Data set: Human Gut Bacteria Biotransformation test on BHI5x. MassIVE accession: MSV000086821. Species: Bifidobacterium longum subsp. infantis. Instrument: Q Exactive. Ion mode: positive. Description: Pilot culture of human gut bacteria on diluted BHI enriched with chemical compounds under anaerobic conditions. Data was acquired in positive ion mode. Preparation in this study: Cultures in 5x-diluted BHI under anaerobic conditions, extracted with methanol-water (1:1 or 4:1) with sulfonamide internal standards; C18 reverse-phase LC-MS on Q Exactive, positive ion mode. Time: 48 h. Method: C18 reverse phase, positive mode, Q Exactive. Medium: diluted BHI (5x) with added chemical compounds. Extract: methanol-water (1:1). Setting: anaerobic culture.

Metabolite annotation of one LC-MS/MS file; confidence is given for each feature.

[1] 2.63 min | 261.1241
70.0656 (int. 0.72)[C4H8N+ pyrrolinium (proline/pyrrolidine immonium)] 98.0602 (int. 0.15)[C5H8NO+] 107.0493 (int. 0.22)[C7H7O+ hydroxybenzyl] 136.0759 (int. 0.81)[C8H10NO+ tyrosine immonium] 147.0441 (int. 0.06)[C9H7O2+] 154.0737 (int. 0.05) 155.0817 (int. 0.12)[C7H11N2O2+ (*C1N=C(O)C2CCCN2C1=O)] 197.1287 (int. 0.24) 233.1288 (int. 0.09)[C13H17N2O2+ loss of CO] 261.1238 (int. 1.00)[C14H17N2O3+ (precursor)]
-> Putatively cyclo(tyrosyl-prolyl) (C14H16N2O3, [M+H]+): O=C1C(Cc2ccc(O)cc2)N=C(O)C2CCCN12. (Organic acids and derivatives / Carboxylic acids and derivatives)

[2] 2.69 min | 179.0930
68.0499 (int. 0.04) 69.0452 (int. 0.04)[C3H5N2+] 95.0606 (int. 0.20)[C5H7N2+ loss of C3H4N2O] 96.0558 (int. 0.04) 110.0714 (int. 0.04) 120.0559 (int. 0.06)[C6H6N3+ loss of C2H5NO] 128.9508 (int. 0.02) 137.0824 (int. 1.00)[C6H9N4+ loss of C2H2O] 138.0664 (int. 0.02) 179.0931 (int. 0.21)[C8H11N4O+ (precursor)]
-> Composition C8H11N4O+; not identified further.

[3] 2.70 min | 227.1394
68.0500 (int. 0.03) 86.0603 (int. 0.15)[C4H8NO+] 86.0967 (int. 0.80)[C5H12N+] 113.9641 (int. 0.10) 114.0552 (int. 0.12)[C5H8NO2+] 153.1392 (int. 0.05)[C9H17N2+ loss of C2H2O3] 181.1342 (int. 0.05)[C10H17N2O+ loss of CH2O2] 199.1448 (int. 0.06)[C10H19N2O2+ loss of CO] 208.9439 (int. 0.04) 227.1395 (int. 1.00)[C11H19N2O3+ (precursor)]
-> Likely formula C11H18N2O3 ([M+H]+, ion C11H19N2O3+). Class: Carboxylic acids and derivatives.
Structure candidates for C11H18N2O3 [M+H]+, most likely first: 35% CCC(C)C1NC(=O)C2C(O)CCN2C1=O; 10% CC(C)CC1NC(=O)C2C(O)CCN2C1=O; 8% CCC(C)C1NC(=O)C2CC(O)CN2C1=O; 6% cyclo(L-Leu-L-4-Hyp), CC(C)CC1NC(=O)C2CC(O)CN2C1=O; 3% CCC(C)C1NC(=O)C2CCC(O)N2C1=O; 38% something else

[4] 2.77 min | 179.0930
68.0499 (int. 0.04) 69.0451 (int. 0.04)[C3H5N2+] 95.0605 (int. 0.23)[C5H7N2+ loss of C3H4N2O] 96.0558 (int. 0.04) 110.0715 (int. 0.04)[C5H8N3+ loss of C3H3NO] 120.0559 (int. 0.07)[C6H6N3+ loss of C2H5NO] 128.9512 (int. 0.02) 137.0824 (int. 1.00)[C6H9N4+ loss of C2H2O] 138.0662 (int. 0.03) 179.0930 (int. 0.19)[C8H11N4O+ (precursor)]
-> Composition C8H11N4O+; not identified further.

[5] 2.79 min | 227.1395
68.0499 (int. 0.05)[C4H6N+] 86.0603 (int. 0.20)[C4H8NO+] 86.0966 (int. 0.83)[C5H12N+] 113.9639 (int. 0.08) 114.0551 (int. 0.13)[C5H8NO2+] 153.1389 (int. 0.07)[C9H17N2+ loss of C2H2O3] 181.1337 (int. 0.09)[C10H17N2O+ loss of CH2O2] 199.1441 (int. 0.07)[C10H19N2O2+ loss of CO] 208.9436 (int. 0.04) 227.1394 (int. 1.00)[C11H19N2O3+ (precursor)]
-> Likely formula C11H18N2O3 ([M+H]+, ion C11H19N2O3+). Class: Carboxylic acids and derivatives.
Structure candidates for C11H18N2O3 [M+H]+, most likely first: 35% CCC(C)C1NC(=O)C2C(O)CCN2C1=O; 10% CC(C)CC1NC(=O)C2C(O)CCN2C1=O; 8% CCC(C)C1NC(=O)C2CC(O)CN2C1=O; 6% cyclo(L-Leu-L-4-Hyp), CC(C)CC1NC(=O)C2CC(O)CN2C1=O; 3% CCC(C)C1NC(=O)C2CCC(O)N2C1=O; 38% something else

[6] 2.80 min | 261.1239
70.0655 (int. 0.65)[C4H8N+ pyrrolinium (proline/pyrrolidine immonium)] 98.0602 (int. 0.12)[C5H8NO+] 107.0493 (int. 0.21)[C7H7O+ hydroxybenzyl] 136.0759 (int. 0.82)[C8H10NO+ tyrosine immonium] 154.0739 (int. 0.06) 155.0817 (int. 0.15)[C7H11N2O2+ (*C1N=C(O)C2CCCN2C1=O)] 194.9406 (int. 0.04) 197.1289 (int. 0.09) 233.1293 (int. 0.10)[C13H17N2O2+ loss of CO] 261.1238 (int. 1.00)[C14H17N2O3+ (precursor)]
-> Neutral formula C14H16N2O3 ([M+H]+); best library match cyclo(tyrosyl-prolyl), SMILES O=C1C(Cc2ccc(O)cc2)N=C(O)C2CCCN12. Belongs to Carboxylic acids and derivatives.

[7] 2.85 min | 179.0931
68.0500 (int. 0.04) 69.0452 (int. 0.05)[C3H5N2+] 95.0606 (int. 0.20)[C5H7N2+ loss of C3H4N2O] 96.0558 (int. 0.04)[C4H6N3+ loss of C4H5NO] 110.0714 (int. 0.04)[C5H8N3+ loss of C3H3NO] 120.0559 (int. 0.07)[C6H6N3+ loss of C2H5NO] 128.9509 (int. 0.02) 137.0825 (int. 1.00)[C6H9N4+ loss of C2H2O] 138.0665 (int. 0.02) 179.0932 (int. 0.18)[C8H11N4O+ (precursor)]
-> Composition C8H11N4O+; not identified further.

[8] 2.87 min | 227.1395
68.0500 (int. 0.05)[C4H6N+] 86.0603 (int. 0.19)[C4H8NO+] 86.0967 (int. 0.63)[C5H12N+] 113.9639 (int. 0.02) 114.0552 (int. 0.11)[C5H8NO2+] 136.1123 (int. 0.03)[C9H14N+ loss of C2H5NO3] 153.1390 (int. 0.05)[C9H17N2+ loss of C2H2O3] 181.1338 (int. 0.07)[C10H17N2O+ loss of CH2O2] 199.1445 (int. 0.07)[C10H19N2O2+ loss of CO] 227.1395 (int. 1.00)[C11H19N2O3+ (precursor)]
-> Likely formula C11H18N2O3 ([M+H]+, ion C11H19N2O3+). Class: Carboxylic acids and derivatives.
Structure candidates for C11H18N2O3 [M+H]+, most likely first: 27% CC(C)CC1NC(=O)C2C(O)CCN2C1=O; 12% cyclo(L-Leu-L-4-Hyp), CC(C)CC1NC(=O)C2CC(O)CN2C1=O; 9% cyclo(2-Hydroxy-Pro-Leu), CC(C)CC1NC(=O)C2(O)CCCN2C1=O; 6% CCC(C)C1NC(=O)C2C(O)CCN2C1=O; 6% CC(C)CC1N=C(O)C2CCC(O)N2C1=O; 40% something else

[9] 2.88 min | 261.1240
70.0656 (int. 0.70)[C4H8N+ pyrrolinium (proline/pyrrolidine immonium)] 98.0603 (int. 0.12)[C5H8NO+] 107.0493 (int. 0.21)[C7H7O+ hydroxybenzyl] 136.0760 (int. 0.82)[C8H10NO+ tyrosine immonium] 147.0443 (int. 0.05)[C9H7O2+] 154.0739 (int. 0.05) 155.0818 (int. 0.14)[C7H11N2O2+ (*C1N=C(O)C2CCCN2C1=O)] 197.1290 (int. 0.06) 233.1290 (int. 0.10)[C13H17N2O2+ loss of CO] 261.1240 (int. 1.00)[C14H17N2O3+ (precursor)]
-> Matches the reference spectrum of cyclo(tyrosyl-prolyl). Formula C14H16N2O3, ion [M+H]+, structure O=C1C(Cc2ccc(O)cc2)N=C(O)C2CCCN12. Belongs to Organic acids and derivatives / Carboxylic acids and derivatives.

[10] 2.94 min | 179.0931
68.0500 (int. 0.03) 69.0452 (int. 0.04)[C3H5N2+] 95.0606 (int. 0.20)[C5H7N2+ loss of C3H4N2O] 96.0558 (int. 0.04)[C4H6N3+ loss of C4H5NO] 110.0715 (int. 0.03) 120.0558 (int. 0.06)[C6H6N3+ loss of C2H5NO] 128.9508 (int. 0.02) 137.0824 (int. 1.00)[C6H9N4+ loss of C2H2O] 138.0665 (int. 0.02) 179.0931 (int. 0.18)[C8H11N4O+ (precursor)]
-> Composition C8H11N4O+; not identified further.

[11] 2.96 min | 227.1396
68.0499 (int. 0.04)[C4H6N+] 86.0603 (int. 0.19)[C4H8NO+] 86.0967 (int. 0.63)[C5H12N+] 114.0552 (int. 0.12)[C5H8NO2+] 114.0916 (int. 0.02) 136.1124 (int. 0.03)[C9H14N+ loss of C2H5NO3] 153.1390 (int. 0.04)[C9H17N2+ loss of C2H2O3] 181.1339 (int. 0.05)[C10H17N2O+ loss of CH2O2] 199.1444 (int. 0.07)[C10H19N2O2+ loss of CO] 227.1395 (int. 1.00)[C11H19N2O3+ (precursor)]
-> Likely formula C11H18N2O3 ([M+H]+, ion C11H19N2O3+). Class: Carboxylic acids and derivatives.
Structure candidates for C11H18N2O3 [M+H]+, most likely first: 27% CC(C)CC1NC(=O)C2C(O)CCN2C1=O; 12% cyclo(L-Leu-L-4-Hyp), CC(C)CC1NC(=O)C2CC(O)CN2C1=O; 9% cyclo(2-Hydroxy-Pro-Leu), CC(C)CC1NC(=O)C2(O)CCCN2C1=O; 6% CCC(C)C1NC(=O)C2C(O)CCN2C1=O; 6% CC(C)CC1N=C(O)C2CCC(O)N2C1=O; 40% something else

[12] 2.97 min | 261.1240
70.0656 (int. 0.70)[C4H8N+ pyrrolinium (proline/pyrrolidine immonium)] 98.0603 (int. 0.12)[C5H8NO+] 107.0493 (int. 0.22)[C7H7O+ hydroxybenzyl] 113.0712 (int. 0.03)[C5H9N2O+] 136.0760 (int. 0.85)[C8H10NO+ tyrosine immonium] 147.0444 (int. 0.05)[C9H7O2+] 154.0738 (int. 0.05) 155.0818 (int. 0.14)[C7H11N2O2+ (*C1N=C(O)C2CCCN2C1=O)] 233.1290 (int. 0.09)[C13H17N2O2+ loss of CO] 261.1240 (int. 1.00)[C14H17N2O3+ (precursor)]
-> Level 2: cyclo(tyrosyl-prolyl) | C14H16N2O3 | [M+H]+ | c1cc(CC2N=C(O)C3CCCN3C2=O)ccc1O. (Organic acids and derivatives / Carboxylic acids and derivatives)

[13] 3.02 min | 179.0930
68.0499 (int. 0.04) 69.0452 (int. 0.05)[C3H5N2+] 95.0605 (int. 0.21)[C5H7N2+ loss of C3H4N2O] 96.0557 (int. 0.04)[C4H6N3+ loss of C4H5NO] 110.0714 (int. 0.04) 120.0559 (int. 0.06)[C6H6N3+ loss of C2H5NO] 128.9508 (int. 0.03) 137.0824 (int. 1.00)[C6H9N4+ loss of C2H2O] 138.0662 (int. 0.03) 179.0930 (int. 0.20)[C8H11N4O+ (precursor)]
-> Composition C8H11N4O+; not identified further.

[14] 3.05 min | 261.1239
70.0656 (int. 0.70)[C4H8N+ pyrrolinium (proline/pyrrolidine immonium)] 98.0602 (int. 0.13)[C5H8NO+] 107.0493 (int. 0.23)[C7H7O+ hydroxybenzyl] 136.0759 (int. 0.81)[C8H10NO+ tyrosine immonium] 147.0442 (int. 0.05)[C9H7O2+] 154.0739 (int. 0.05) 155.0817 (int. 0.13)[C7H11N2O2+ (*C1N=C(O)C2CCCN2C1=O)] 188.1073 (int. 0.03)[C12H14NO+ loss of C2H3NO2] 233.1289 (int. 0.09)[C13H17N2O2+ loss of CO] 261.1239 (int. 1.00)[C14H17N2O3+ (precursor)]
-> Neutral formula C14H16N2O3 ([M+H]+); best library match cyclo(tyrosyl-prolyl), SMILES C1(Cc2ccc(O)cc2)N=C(O)C2CCCN2C1=O. Compound class: Organic acids and derivatives / Carboxylic acids and derivatives.

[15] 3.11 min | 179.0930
68.0500 (int. 0.03) 69.0452 (int. 0.04)[C3H5N2+] 95.0605 (int. 0.21)[C5H7N2+ loss of C3H4N2O] 96.0559 (int. 0.03) 97.0398 (int. 0.02) 110.0714 (int. 0.03) 120.0558 (int. 0.06)[C6H6N3+ loss of C2H5NO] 128.9511 (int. 0.02) 137.0824 (int. 1.00)[C6H9N4+ loss of C2H2O] 179.0931 (int. 0.19)[C8H11N4O+ (precursor)]
-> Composition C8H11N4O+; not identified further.

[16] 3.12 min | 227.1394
68.0499 (int. 0.04)[C4H6N+] 86.0603 (int. 0.18)[C4H8NO+] 86.0966 (int. 0.63)[C5H12N+] 114.0551 (int. 0.13)[C5H8NO2+] 114.0915 (int. 0.02) 136.1122 (int. 0.03)[C9H14N+ loss of C2H5NO3] 153.1388 (int. 0.04)[C9H17N2+ loss of C2H2O3] 181.1337 (int. 0.04)[C10H17N2O+ loss of CH2O2] 199.1443 (int. 0.06)[C10H19N2O2+ loss of CO] 227.1394 (int. 1.00)[C11H19N2O3+ (precursor)]
-> Likely formula C11H18N2O3 ([M+H]+, ion C11H19N2O3+). Class: Carboxylic acids and derivatives.
Structure candidates for C11H18N2O3 [M+H]+, most likely first: 27% CC(C)CC1NC(=O)C2C(O)CCN2C1=O; 12% cyclo(L-Leu-L-4-Hyp), CC(C)CC1NC(=O)C2CC(O)CN2C1=O; 9% cyclo(2-Hydroxy-Pro-Leu), CC(C)CC1NC(=O)C2(O)CCCN2C1=O; 6% CCC(C)C1NC(=O)C2C(O)CCN2C1=O; 6% CC(C)CC1N=C(O)C2CCC(O)N2C1=O; 40% something else

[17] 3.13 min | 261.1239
70.0656 (int. 0.70)[C4H8N+ pyrrolinium (proline/pyrrolidine immonium)] 98.0602 (int. 0.12)[C5H8NO+] 107.0493 (int. 0.22)[C7H7O+ hydroxybenzyl] 120.0810 (int. 0.03) 136.0760 (int. 0.78)[C8H10NO+ tyrosine immonium] 147.0443 (int. 0.05)[C9H7O2+] 154.0739 (int. 0.05) 155.0818 (int. 0.15)[C7H11N2O2+ (*C1N=C(O)C2CCCN2C1=O)] 233.1290 (int. 0.09)[C13H17N2O2+ loss of CO] 261.1239 (int. 1.00)[C14H17N2O3+ (precursor)]
-> [M+H]+, C14H16N2O3, O=C1C(Cc2ccc(O)cc2)N=C(O)C2CCCN12, cyclo(tyrosyl-prolyl) [level 2]. Class: Carboxylic acids and derivatives.

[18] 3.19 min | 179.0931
68.0499 (int. 0.03) 69.0452 (int. 0.04)[C3H5N2+] 95.0605 (int. 0.20)[C5H7N2+ loss of C3H4N2O] 96.0557 (int. 0.05)[C4H6N3+ loss of C4H5NO] 97.0397 (int. 0.03) 110.0715 (int. 0.03) 120.0557 (int. 0.06)[C6H6N3+ loss of C2H5NO] 128.9509 (int. 0.03) 137.0824 (int. 1.00)[C6H9N4+ loss of C2H2O] 179.0931 (int. 0.19)[C8H11N4O+ (precursor)]
-> Composition C8H11N4O+; not identified further.

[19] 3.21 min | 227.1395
68.0499 (int. 0.04)[C4H6N+] 86.0603 (int. 0.17)[C4H8NO+] 86.0967 (int. 0.65)[C5H12N+] 114.0552 (int. 0.13)[C5H8NO2+] 114.0915 (int. 0.02) 136.1124 (int. 0.03)[C9H14N+ loss of C2H5NO3] 153.1389 (int. 0.03)[C9H17N2+ loss of C2H2O3] 181.1338 (int. 0.04)[C10H17N2O+ loss of CH2O2] 199.1444 (int. 0.07)[C10H19N2O2+ loss of CO] 227.1395 (int. 1.00)[C11H19N2O3+ (precursor)]
-> Likely formula C11H18N2O3 ([M+H]+, ion C11H19N2O3+). Class: Carboxylic acids and derivatives.
Structure candidates for C11H18N2O3 [M+H]+, most likely first: 27% CC(C)CC1NC(=O)C2C(O)CCN2C1=O; 12% cyclo(L-Leu-L-4-Hyp), CC(C)CC1NC(=O)C2CC(O)CN2C1=O; 9% cyclo(2-Hydroxy-Pro-Leu), CC(C)CC1NC(=O)C2(O)CCCN2C1=O; 6% CCC(C)C1NC(=O)C2C(O)CCN2C1=O; 6% CC(C)CC1N=C(O)C2CCC(O)N2C1=O; 40% something else

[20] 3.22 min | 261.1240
70.0656 (int. 0.74)[C4H8N+ pyrrolinium (proline/pyrrolidine immonium)] 98.0602 (int. 0.15)[C5H8NO+] 107.0493 (int. 0.21)[C7H7O+ hydroxybenzyl] 113.0712 (int. 0.03)[C5H9N2O+] 136.0760 (int. 0.87)[C8H10NO+ tyrosine immonium] 147.0443 (int. 0.05)[C9H7O2+] 154.0739 (int. 0.06) 155.0818 (int. 0.15)[C7H11N2O2+ (*C1N=C(O)C2CCCN2C1=O)] 233.1290 (int. 0.08)[C13H17N2O2+ loss of CO] 261.1239 (int. 1.00)[C14H17N2O3+ (precursor)]
-> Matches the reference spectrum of cyclo(tyrosyl-prolyl). Formula C14H16N2O3, ion [M+H]+, structure O=C1C(Cc2ccc(O)cc2)N=C(O)C2CCCN12. (Organic acids and derivatives / Carboxylic acids and derivatives)

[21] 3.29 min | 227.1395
68.0499 (int. 0.04)[C4H6N+] 86.0603 (int. 0.17)[C4H8NO+] 86.0966 (int. 0.69)[C5H12N+] 114.0551 (int. 0.13)[C5H8NO2+] 114.0915 (int. 0.02) 136.1123 (int. 0.03)[C9H14N+ loss of C2H5NO3] 153.1389 (int. 0.04)[C9H17N2+ loss of C2H2O3] 181.1337 (int. 0.05)[C10H17N2O+ loss of CH2O2] 199.1444 (int. 0.07)[C10H19N2O2+ loss of CO] 227.1394 (int. 1.00)[C11H19N2O3+ (precursor)]
-> Likely formula C11H18N2O3 ([M+H]+, ion C11H19N2O3+). Class: Carboxylic acids and derivatives.
Structure candidates for C11H18N2O3 [M+H]+, most likely first: 27% CC(C)CC1NC(=O)C2C(O)CCN2C1=O; 12% cyclo(L-Leu-L-4-Hyp), CC(C)CC1NC(=O)C2CC(O)CN2C1=O; 9% cyclo(2-Hydroxy-Pro-Leu), CC(C)CC1NC(=O)C2(O)CCCN2C1=O; 6% CCC(C)C1NC(=O)C2C(O)CCN2C1=O; 6% CC(C)CC1N=C(O)C2CCC(O)N2C1=O; 40% something else

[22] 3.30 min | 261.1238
70.0656 (int. 0.79)[C4H8N+ pyrrolinium (proline/pyrrolidine immonium)] 98.0602 (int. 0.16)[C5H8NO+] 107.0493 (int. 0.22)[C7H7O+ hydroxybenzyl] 113.0711 (int. 0.03)[C5H9N2O+] 136.0760 (int. 0.92)[C8H10NO+ tyrosine immonium] 147.0443 (int. 0.06)[C9H7O2+] 154.0739 (int. 0.05) 155.0818 (int. 0.15)[C7H11N2O2+ (*C1N=C(O)C2CCCN2C1=O)] 233.1288 (int. 0.08)[C13H17N2O2+ loss of CO] 261.1239 (int. 1.00)[C14H17N2O3+ (precursor)]
-> Neutral formula C14H16N2O3 ([M+H]+); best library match cyclo(tyrosyl-prolyl), SMILES O=C1C(Cc2ccc(O)cc2)N=C(O)C2CCCN12. Class: Organic acids and derivatives > Carboxylic acids and derivatives.

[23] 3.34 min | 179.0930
69.0453 (int. 0.04) 95.0606 (int. 0.21)[C5H7N2+ loss of C3H4N2O] 96.0558 (int. 0.03) 110.0714 (int. 0.04)[C5H8N3+ loss of C3H3NO] 120.0558 (int. 0.07)[C6H6N3+ loss of C2H5NO] 137.0824 (int. 1.00)[C6H9N4+ loss of C2H2O] 138.0663 (int. 0.03) 168.0496 (int. 0.06) 177.0550 (int. 0.04) 179.0931 (int. 0.20)[C8H11N4O+ (precursor)]
-> Composition C8H11N4O+; not identified further.

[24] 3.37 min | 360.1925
70.0656 (int. 1.00)[C4H8N+] 72.0812 (int. 0.24)[C4H10N+] 86.0968 (int. 0.19)[C5H12N+] 104.0530 (int. 0.18) 136.0759 (int. 0.53)[C8H10NO+] 169.1338 (int. 0.36)[C9H17N2O+] 197.1285 (int. 0.49)[C10H17N2O2+] 201.1235 (int. 0.12)[C9H17N2O3+] 229.1544 (int. 0.38)[C11H21N2O3+] 360.1948 (int. 0.16)[C19H26N3O4+ (precursor)]
-> Formula only (level 4): C19H25N3O4, [M+H]+.

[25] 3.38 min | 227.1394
68.0499 (int. 0.04)[C4H6N+] 86.0603 (int. 0.17)[C4H8NO+] 86.0966 (int. 0.60)[C5H12N+] 114.0551 (int. 0.12)[C5H8NO2+] 114.0915 (int. 0.02) 136.1123 (int. 0.03)[C9H14N+ loss of C2H5NO3] 153.1389 (int. 0.03)[C9H17N2+ loss of C2H2O3] 181.1337 (int. 0.04)[C10H17N2O+ loss of CH2O2] 199.1443 (int. 0.06)[C10H19N2O2+ loss of CO] 227.1394 (int. 1.00)[C11H19N2O3+ (precursor)]
-> Likely formula C11H18N2O3 ([M+H]+, ion C11H19N2O3+). Class: Carboxylic acids and derivatives.
Structure candidates for C11H18N2O3 [M+H]+, most likely first: 27% CC(C)CC1NC(=O)C2C(O)CCN2C1=O; 12% cyclo(L-Leu-L-4-Hyp), CC(C)CC1NC(=O)C2CC(O)CN2C1=O; 9% cyclo(2-Hydroxy-Pro-Leu), CC(C)CC1NC(=O)C2(O)CCCN2C1=O; 6% CCC(C)C1NC(=O)C2C(O)CCN2C1=O; 6% CC(C)CC1N=C(O)C2CCC(O)N2C1=O; 40% something else

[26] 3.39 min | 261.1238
70.0656 (int. 0.69)[C4H8N+ pyrrolinium (proline/pyrrolidine immonium)] 98.0603 (int. 0.15)[C5H8NO+] 107.0493 (int. 0.19)[C7H7O+ hydroxybenzyl] 113.0710 (int. 0.02)[C5H9N2O+] 136.0760 (int. 0.86)[C8H10NO+ tyrosine immonium] 147.0443 (int. 0.05)[C9H7O2+] 154.0739 (int. 0.05) 155.0818 (int. 0.13)[C7H11N2O2+ (*C1N=C(O)C2CCCN2C1=O)] 233.1288 (int. 0.09)[C13H17N2O2+ loss of CO] 261.1239 (int. 1.00)[C14H17N2O3+ (precursor)]
-> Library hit: cyclo(tyrosyl-prolyl); C14H16N2O3; [M+H]+; N1=C(O)C2CCCN2C(=O)C1Cc1ccc(O)cc1. Class: Organic acids and derivatives / Carboxylic acids and derivatives.

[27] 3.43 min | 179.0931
68.0499 (int. 0.04) 69.0452 (int. 0.05)[C3H5N2+] 95.0606 (int. 0.19)[C5H7N2+ loss of C3H4N2O] 96.0556 (int. 0.03) 110.0715 (int. 0.03) 120.0558 (int. 0.05)[C6H6N3+ loss of C2H5NO] 137.0824 (int. 1.00)[C6H9N4+ loss of C2H2O] 138.0666 (int. 0.03) 161.0822 (int. 0.03) 179.0931 (int. 0.20)[C8H11N4O+ (precursor)]
-> Composition C8H11N4O+; not identified further.

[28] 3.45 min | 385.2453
70.0656 (int. 0.85)[C4H8N+] 86.0968 (int. 0.15)[C5H12N+] 127.0868 (int. 0.28)[C6H11N2O+] 155.0818 (int. 0.28)[C7H11N2O2+] 169.1340 (int. 0.10)[C9H17N2O+] 215.1395 (int. 1.00)[C10H19N2O3+] 254.1510 (int. 0.04)[C12H20N3O3+] 269.9931 (int. 0.08) 272.1608 (int. 0.17)[C12H22N3O4+] 385.2442 (int. 0.05)[C18H33N4O5+ (precursor)]
-> Likely formula C18H32N4O5 ([M+H]+, ion C18H33N4O5+). Class: Polypeptides.
Structure candidates for C18H32N4O5 [M+H]+, most likely first: 11% CC(C)CC(N)C(=O)NCC(=O)N1CCCC1C(=O)NC(C(=O)O)C(C)C (in silico); 9% CCC(C)C(N)C(=O)NCC(=O)N1CCCC1C(=O)NC(C(=O)O)C(C)C (in silico); 80% something else

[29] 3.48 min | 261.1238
70.0656 (int. 0.75)[C4H8N+ pyrrolinium (proline/pyrrolidine immonium)] 98.0602 (int. 0.12)[C5H8NO+] 107.0493 (int. 0.21)[C7H7O+ hydroxybenzyl] 136.0760 (int. 0.79)[C8H10NO+ tyrosine immonium] 147.0443 (int. 0.05)[C9H7O2+] 154.0741 (int. 0.06) 155.0819 (int. 0.12)[C7H11N2O2+ (*C1N=C(O)C2CCCN2C1=O)] 194.9410 (int. 0.05) 233.1294 (int. 0.08)[C13H17N2O2+ loss of CO] 261.1240 (int. 1.00)[C14H17N2O3+ (precursor)]
-> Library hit: cyclo(tyrosyl-prolyl); C14H16N2O3; [M+H]+; O=C1C(Cc2ccc(O)cc2)N=C(O)C2CCCN12. Class: Carboxylic acids and derivatives.

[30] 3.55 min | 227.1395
68.0499 (int. 0.06)[C4H6N+] 86.0603 (int. 0.21)[C4H8NO+] 86.0967 (int. 0.60)[C5H12N+] 114.0551 (int. 0.10)[C5H8NO2+] 114.0915 (int. 0.02) 136.1123 (int. 0.03)[C9H14N+ loss of C2H5NO3] 153.1389 (int. 0.06)[C9H17N2+ loss of C2H2O3] 181.1338 (int. 0.07)[C10H17N2O+ loss of CH2O2] 199.1444 (int. 0.06)[C10H19N2O2+ loss of CO] 227.1394 (int. 1.00)[C11H19N2O3+ (precursor)]
-> Likely formula C11H18N2O3 ([M+H]+, ion C11H19N2O3+). Class: Carboxylic acids and derivatives.
Structure candidates for C11H18N2O3 [M+H]+, most likely first: 27% CC(C)CC1NC(=O)C2C(O)CCN2C1=O; 12% cyclo(L-Leu-L-4-Hyp), CC(C)CC1NC(=O)C2CC(O)CN2C1=O; 9% cyclo(2-Hydroxy-Pro-Leu), CC(C)CC1NC(=O)C2(O)CCCN2C1=O; 6% CCC(C)C1NC(=O)C2C(O)CCN2C1=O; 6% CC(C)CC1N=C(O)C2CCC(O)N2C1=O; 40% something else

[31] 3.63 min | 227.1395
68.0499 (int. 0.07)[C4H6N+] 70.0656 (int. 0.03)[C4H8N+] 86.0603 (int. 0.23)[C4H8NO+] 86.0967 (int. 0.62)[C5H12N+] 114.0552 (int. 0.10)[C5H8NO2+] 153.1389 (int. 0.08)[C9H17N2+ loss of C2H2O3] 181.1339 (int. 0.10)[C10H17N2O+ loss of CH2O2] 199.1443 (int. 0.07)[C10H19N2O2+ loss of CO] 209.1287 (int. 0.03)[C11H17N2O2+ loss of H2O] 227.1395 (int. 1.00)[C11H19N2O3+ (precursor)]
-> Likely formula C11H18N2O3 ([M+H]+, ion C11H19N2O3+). Class: Carboxylic acids and derivatives.
Structure candidates for C11H18N2O3 [M+H]+, most likely first: 27% CC(C)CC1NC(=O)C2C(O)CCN2C1=O; 12% cyclo(L-Leu-L-4-Hyp), CC(C)CC1NC(=O)C2CC(O)CN2C1=O; 9% cyclo(2-Hydroxy-Pro-Leu), CC(C)CC1NC(=O)C2(O)CCCN2C1=O; 6% CCC(C)C1NC(=O)C2C(O)CCN2C1=O; 6% CC(C)CC1N=C(O)C2CCC(O)N2C1=O; 40% something else

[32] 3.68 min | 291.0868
123.0442 (int. 0.55)[C7H7O2+] 139.0392 (int. 1.00)[C7H7O3+] 147.0444 (int. 0.22)[C9H7O2+] 151.0393 (int. 0.03)[C8H7O3+] 161.0599 (int. 0.04)[C10H9O2+] 165.0552 (int. 0.19)[C9H9O3+] 169.0500 (int. 0.02)[C8H9O4+] 179.0708 (int. 0.03)[C10H11O3+] 207.0663 (int. 0.09)[C11H11O4+ loss of C4H4O2] 291.0882 (int. 0.07)[C15H15O6+ (precursor)]
-> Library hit: epicatechin; C15H14O6; [M+H]+; Oc1cc(O)c2c(c1)OC(c1ccc(O)c(O)c1)C(O)C2. Alternative with the same formula: 3`,4,4`,5,7-Pentahydroxyflavan (Oc1cc(O)c2c(c1)OC(c1ccc(O)c(O)c1)CC2O). Belongs to Phenylpropanoids and polyketides / Flavonoids.

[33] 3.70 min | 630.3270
70.0656 (int. 0.38)[C4H8N+] 84.0811 (int. 0.08)[C5H10N+] 120.0810 (int. 0.08)[C8H10N+] 129.1023 (int. 0.15)[C6H13N2O+] 130.0502 (int. 0.09)[C5H8NO3+] 147.0768 (int. 0.38)[C5H11N2O3+] 222.1243 (int. 0.08)[C11H16N3O2+] 227.1031 (int. 0.12)[C10H15N2O4+] 244.1298 (int. 1.00)[C10H18N3O4+] 391.1966 (int. 0.04)
-> Likely formula C30H43N7O8 ([M+H]+, ion C30H44N7O8+). Class: Polypeptides.
Structure candidates for C30H43N7O8 [M+H]+, most likely first: 23% NCCCCC(NC(=O)C1CCC(=O)N1)C(=O)NC(Cc1ccccc1)C(=O)N1CCCC1C(=O)NC(CCC(N)=O)C(=O)O (in silico); 77% something else

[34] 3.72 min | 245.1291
70.0656 (int. 0.12)[C4H8N+] 116.0708 (int. 0.24)[C5H10NO2+] 158.0963 (int. 0.12)[C11H12N+ loss of C3H5NO2] 171.1040 (int. 0.13)[C12H13N+•] 172.1124 (int. 1.00)[C12H14N+ loss of C2H3NO2] 181.0974 (int. 0.11)[C9H13N2O2+ loss of C5H4] 182.0968 (int. 0.68)[C13H12N+ loss of CH5NO2] 188.0709 (int. 0.48)[C11H10NO2+ loss of C3H7N] 228.1024 (int. 0.75)[C14H14NO2+ loss of NH3] 245.1291 (int. 0.92)[C14H17N2O2+ (precursor)]
-> Composition C14H17N2O2+; not identified further. Class: Harmala alkaloids.

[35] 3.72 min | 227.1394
68.0499 (int. 0.06)[C4H6N+] 70.0656 (int. 0.03)[C4H8N+] 86.0603 (int. 0.20)[C4H8NO+] 86.0967 (int. 0.58)[C5H12N+] 114.0552 (int. 0.09)[C5H8NO2+] 136.1123 (int. 0.03)[C9H14N+ loss of C2H5NO3] 153.1389 (int. 0.06)[C9H17N2+ loss of C2H2O3] 181.1338 (int. 0.07)[C10H17N2O+ loss of CH2O2] 199.1441 (int. 0.06)[C10H19N2O2+ loss of CO] 227.1395 (int. 1.00)[C11H19N2O3+ (precursor)]
-> Likely formula C11H18N2O3 ([M+H]+, ion C11H19N2O3+). Class: Carboxylic acids and derivatives.
Structure candidates for C11H18N2O3 [M+H]+, most likely first: 35% CCC(C)C1NC(=O)C2C(O)CCN2C1=O; 10% CC(C)CC1NC(=O)C2C(O)CCN2C1=O; 8% CCC(C)C1NC(=O)C2CC(O)CN2C1=O; 6% cyclo(L-Leu-L-4-Hyp), CC(C)CC1NC(=O)C2CC(O)CN2C1=O; 3% CCC(C)C1NC(=O)C2CCC(O)N2C1=O; 38% something else

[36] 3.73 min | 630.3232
70.0656 (int. 0.43)[C4H8N+] 84.0811 (int. 0.08)[C5H10N+] 120.0811 (int. 0.07)[C8H10N+] 129.1026 (int. 0.17)[C6H13N2O+] 130.0505 (int. 0.10)[C5H8NO3+] 147.0766 (int. 0.45)[C5H11N2O3+] 222.1239 (int. 0.06)[C11H16N3O2+] 227.1040 (int. 0.11) 244.1297 (int. 1.00)[C10H18N3O4+] 369.1934 (int. 0.05)[C20H25N4O3+]
-> Likely formula C30H43N7O8 ([M+H]+, ion C30H44N7O8+). Class: Polypeptides.
Structure candidates for C30H43N7O8 [M+H]+, most likely first: 23% NCCCCC(NC(=O)C1CCC(=O)N1)C(=O)NC(Cc1ccccc1)C(=O)N1CCCC1C(=O)NC(CCC(N)=O)C(=O)O (in silico); 77% something else

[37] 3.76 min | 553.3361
70.0656 (int. 0.46)[C4H8N+] 72.0812 (int. 0.14)[C4H10N+] 86.0966 (int. 0.06)[C5H12N+] 130.0501 (int. 0.06)[C5H8NO3+] 147.0767 (int. 0.32)[C5H11N2O3+] 183.1495 (int. 0.18)[C10H19N2O+] 211.1444 (int. 0.19)[C11H19N2O2+] 227.1031 (int. 0.08)[C10H15N2O4+] 244.1297 (int. 1.00)[C10H18N3O4+] 553.3356 (int. 0.05)[C26H45N6O7+ (precursor)]
-> Composition C26H45N6O7+; not identified further.

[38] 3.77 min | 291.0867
123.0443 (int. 0.48)[C7H7O2+] 139.0392 (int. 1.00)[C7H7O3+] 147.0444 (int. 0.17)[C9H7O2+] 151.0392 (int. 0.03)[C8H7O3+] 161.0600 (int. 0.04)[C10H9O2+] 165.0549 (int. 0.16)[C9H9O3+] 169.0498 (int. 0.02)[C8H9O4+] 179.0703 (int. 0.03)[C10H11O3+] 207.0655 (int. 0.08)[C11H11O4+ loss of C4H4O2] 291.0873 (int. 0.06)[C15H15O6+ (precursor)]
-> [M+H]+ of epicatechin (C15H14O6); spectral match. Oc1cc(O)c2c(c1)OC(c1ccc(O)c(O)c1)C(O)C2 Ambiguous: 3`,4,4`,5,7-Pentahydroxyflavan (Oc1cc(O)c2c(c1)OC(c1ccc(O)c(O)c1)CC2O) fits too. Compound class: Phenylpropanoids and polyketides / Flavonoids.
